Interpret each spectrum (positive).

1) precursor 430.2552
430.2547  731 (C20H36N3O7+ precursor)
269.2054  1229
268.2024  6616
251.1961  1582
250.1922  10000 (C14H24N3O+)
143.1013  359
142.0978  2947 (C6H12N3O+)
125.0713  1576 (C6H9N2O+)
124.0880  1669 (C6H10N3+)
107.0627  424
81.0469  352
Assignment: Likely formula C20H35N3O7 ([M+H]+, ion C20H36N3O7+). Class: Fatty Acyls. Retention 219 s.
Structure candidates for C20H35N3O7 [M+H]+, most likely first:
- CCCCCCCC(=O)NC(COC1OC(CO)C(O)C(O)C1O)Cc1cnc[nH]1 (in silico) (22%)
- not listed (78%)

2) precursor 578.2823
578.2820  2734 (C27H40N5O9+ precursor)
576.2697  616
481.2279  701
445.2412  690
427.2372  669 (C23H31N4O4+)
417.2455  611
334.1604  580
333.1641  1296
332.1613  6411 (C17H22N3O4+)
330.1784  659
315.1473  421 (C16H19N4O3+)
314.1498  2888 (C14H22N2O6+•)
247.1299  1111 (C10H19N2O5+)
246.1291  901
245.1286  5942 (C12H15N5O+•)
235.1083  1159 (C12H15N2O3+)
218.1387  2529
217.1335  10000 (C11H15N5+•)
201.1241  2186 (C9H17N2O3+)
173.1289  3108 (C8H17N2O2+)
136.0764  616 (C8H10NO+)
129.1025  1001 (C6H13N2O+)
121.0856  453
120.0815  2482 (C8H10N+)
86.0985  1085
70.0681  1033
Assignment: Likely formula C27H39N5O9 ([M+H]+, ion C27H40N5O9+). Retention 219 s.
Structure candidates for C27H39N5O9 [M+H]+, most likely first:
- CCC(C)C(NC(=O)C(CO)NC(=O)C(Cc1ccccc1)NC(=O)C1CCCN1)C(=O)NC(CC(=O)O)C(=O)O (in silico) (11%)
- CC(C)CC(NC(=O)C(CO)NC(=O)C(Cc1ccccc1)NC(=O)C1CCCN1)C(=O)NC(CC(=O)O)C(=O)O (in silico) (5%)
- not listed (84%)

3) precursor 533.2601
531.2692  908
369.2267  865
268.2000  399
212.1728  1248
211.1707  7666 (C13H23O2+)
209.1552  1444
194.1618  712
193.1593  6685 (C13H21O+)
192.1464  945
191.1436  6001
177.1657  626
176.1545  472
175.1485  3049 (C13H19+)
173.1341  1072
163.1478  453
153.1286  536 (C10H17O+)
151.1501  1105
151.1114  875
150.1346  476
149.1327  2389 (C11H17+)
138.0999  1793
137.0967  10000 (C9H13O+)
136.1192  586
135.1168  4795 (C10H15+)
135.0817  1573 (C9H11O+)
134.1048  1321
133.1021  9790 (C10H13+)
129.1034  709
127.0413  419
123.0817  429 (C8H11O+)
121.1017  642 (C9H13+)
119.0878  1078
109.1024  3770 (C8H13+)
109.0653  619 (C7H9O+)
107.0870  1498 (C8H11+)
105.0710  436 (C8H9+)
Assignment: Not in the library, but it fragments like 2-Cyclohexen-1-one, 3,5,5-trimethyl-4-[3-[(6-O-beta-D-xylopyranosyl-beta-D-glucopyranosyl)oxy]butyl]- (CC1=C(CCC(C)OC2OC(COC3OCC(O)C(O)C3O)C(O)C(O)C2O)C(C)(C)CC(=O)C1) offset by +27.9949 = +CO. Likely C25H40O12, observed as [M+H]+. The scaffold is a hypothesis. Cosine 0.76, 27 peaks. Retention 228 s.

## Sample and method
Source: Solanum lycopersicum
MS platform: maXis
Extract: ethanol-water (19:1)
Material: tomato fruit
Setting: Grocery Store
Organic: no
Method: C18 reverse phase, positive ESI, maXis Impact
Treatment: canned
Strain: tomato
Title: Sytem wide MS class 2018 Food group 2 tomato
Tags: tomato, food, GFOP
MassIVE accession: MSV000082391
